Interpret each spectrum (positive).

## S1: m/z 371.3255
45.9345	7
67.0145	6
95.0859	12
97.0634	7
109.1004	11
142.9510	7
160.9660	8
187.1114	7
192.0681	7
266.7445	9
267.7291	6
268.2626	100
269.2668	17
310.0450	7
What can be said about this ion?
Ion formula C21H43N2O3+; adduct and structure open. tR 6.1 min.
Peak formulas, by exact mass: 268.2626 C17H34NO+; 187.1114 C13H15O+; 109.1004 C8H13+; 95.0859 C7H11+

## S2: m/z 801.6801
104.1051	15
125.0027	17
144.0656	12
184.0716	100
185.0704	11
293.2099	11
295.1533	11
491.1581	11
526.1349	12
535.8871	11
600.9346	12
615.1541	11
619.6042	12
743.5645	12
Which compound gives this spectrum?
sphingomyelin; SM 41:1;O2; C46H93N2O6P; [M+H]+. Only the total of carbons and double bonds is known. tR 6.5 min.
Peak formulas, by exact mass: 293.2099 C18H29O3+; 185.0704 C11H9N2O+; 144.0656 C6H10NO3+

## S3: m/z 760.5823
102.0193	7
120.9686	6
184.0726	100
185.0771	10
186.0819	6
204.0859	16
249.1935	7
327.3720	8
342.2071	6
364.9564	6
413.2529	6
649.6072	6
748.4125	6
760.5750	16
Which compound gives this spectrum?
Fragments are those of a phosphatidylcholine. Mass fits PC 34:1, C42H82NO8P, as [M+H]+. tR 6.9 min.
Peak formulas, by exact mass: 342.2071 C21H28NO3+; 204.0859 C8H14NO5+; 120.9686 C2H2O4P+; 102.0193 C3H4NO3+

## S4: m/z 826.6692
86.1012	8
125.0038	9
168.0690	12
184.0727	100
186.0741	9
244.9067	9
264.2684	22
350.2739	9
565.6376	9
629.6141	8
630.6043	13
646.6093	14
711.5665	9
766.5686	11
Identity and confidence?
Lipid: PC O-40:3 (C48H92NO7P, [M+H]+). tR 7.7 min.
Peak formulas, by exact mass: 711.5665 C42H80O6P+; 646.6093 C42H80NO3+; 264.2684 C18H34N+

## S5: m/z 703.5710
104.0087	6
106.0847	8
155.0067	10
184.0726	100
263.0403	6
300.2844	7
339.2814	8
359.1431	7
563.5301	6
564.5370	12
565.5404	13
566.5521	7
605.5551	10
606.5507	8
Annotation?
Lipid: SM 34:1;O2 (C39H79N2O6P, [M+H]+). tR 8.7 min.
Peak formulas, by exact mass: 566.5521 C36H72NO3+; 564.5370 C36H70NO3+

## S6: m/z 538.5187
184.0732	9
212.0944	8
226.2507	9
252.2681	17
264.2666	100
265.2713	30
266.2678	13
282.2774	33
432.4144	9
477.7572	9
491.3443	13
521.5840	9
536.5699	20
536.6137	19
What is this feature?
[M+H]+ of Cer 18:1;O2/16:0, C34H67NO3 (rule-based lipid annotation). tR 9.2 min.
Peak formulas, by exact mass: 282.2774 C18H36NO+; 264.2666 C18H34N+; 252.2681 C17H34N+

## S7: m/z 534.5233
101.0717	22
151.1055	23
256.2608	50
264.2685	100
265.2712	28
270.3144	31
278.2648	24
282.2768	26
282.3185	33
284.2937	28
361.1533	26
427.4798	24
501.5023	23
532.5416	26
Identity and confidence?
ceramide; Cer 18:1;O2/17:0; C35H69NO3; [M+H-H2O]+. tR 10.6 min.
Peak formulas, by exact mass: 284.2937 C18H38NO+; 270.3144 C18H40N+; 264.2685 C18H34N+

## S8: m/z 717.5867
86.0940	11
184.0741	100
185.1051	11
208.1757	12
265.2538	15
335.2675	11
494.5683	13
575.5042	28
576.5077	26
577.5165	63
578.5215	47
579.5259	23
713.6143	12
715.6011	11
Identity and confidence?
Level 3: SM 35:1;O2 | C40H81N2O6P | [M+H]+. tR 11.4 min.
Peak formulas, by exact mass: 494.5683 C34H72N+; 335.2675 C20H35N2O2+; 265.2538 C18H33O+; 185.1051 C5H18N2O3P+

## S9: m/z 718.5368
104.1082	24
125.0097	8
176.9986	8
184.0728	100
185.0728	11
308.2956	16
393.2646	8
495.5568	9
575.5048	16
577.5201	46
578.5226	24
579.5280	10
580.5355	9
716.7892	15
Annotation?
Ion formula C39H77NO8P+; adduct and structure open. tR 11.4 min.
Peak formulas, by exact mass: 578.5226 C33H73NO4P+; 577.5201 C37H69O4+; 575.5048 C37H67O4+; 393.2646 C23H37O5+; 308.2956 C20H38NO+

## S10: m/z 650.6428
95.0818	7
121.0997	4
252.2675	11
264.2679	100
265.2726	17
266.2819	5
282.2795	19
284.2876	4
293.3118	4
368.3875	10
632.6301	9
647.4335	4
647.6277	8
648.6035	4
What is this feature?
ceramide; Cer 18:1;O2/24:0; C42H83NO3; [M+H]+. tR 11.7 min.
Peak formulas, by exact mass: 632.6301 C42H82NO2+ (H2O lost); 368.3875 C24H50NO+; 282.2795 C18H36NO+; 264.2679 C18H34N+; 252.2675 C17H34N+

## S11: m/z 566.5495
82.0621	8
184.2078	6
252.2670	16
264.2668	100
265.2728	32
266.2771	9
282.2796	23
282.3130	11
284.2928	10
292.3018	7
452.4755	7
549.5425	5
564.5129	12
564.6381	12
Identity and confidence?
Cer 18:1;O2/18:0, C36H71NO3, [M+H]+; ceramide by its class-specific fragments. tR 11.9 min.
Peak formulas, by exact mass: 284.2928 C18H38NO+; 282.2796 C18H36NO+; 264.2668 C18H34N+; 252.2670 C17H34N+

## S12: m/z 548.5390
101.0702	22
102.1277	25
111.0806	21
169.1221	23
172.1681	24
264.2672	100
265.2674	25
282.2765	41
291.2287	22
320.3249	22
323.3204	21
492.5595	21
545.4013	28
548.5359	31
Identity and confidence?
Head-group and chain ions give ceramide: Cer 18:1;O2/18:0, C36H71NO3, [M+H-H2O]+. Double-bond positions are not determined. tR 11.9 min.
Peak formulas, by exact mass: 548.5359 C36H70NO2+ precursor; 264.2672 C18H34N+; 169.1221 C10H17O2+; 111.0806 C7H11O+; 102.1277 C6H16N+

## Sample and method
Source given for the study: Pseudomonas aeruginosa group
Mass spectrometer: maXis
Setting: pH 7.5
Material: sputum culture in artificial CF medium
Study: WinCF pH Experiments
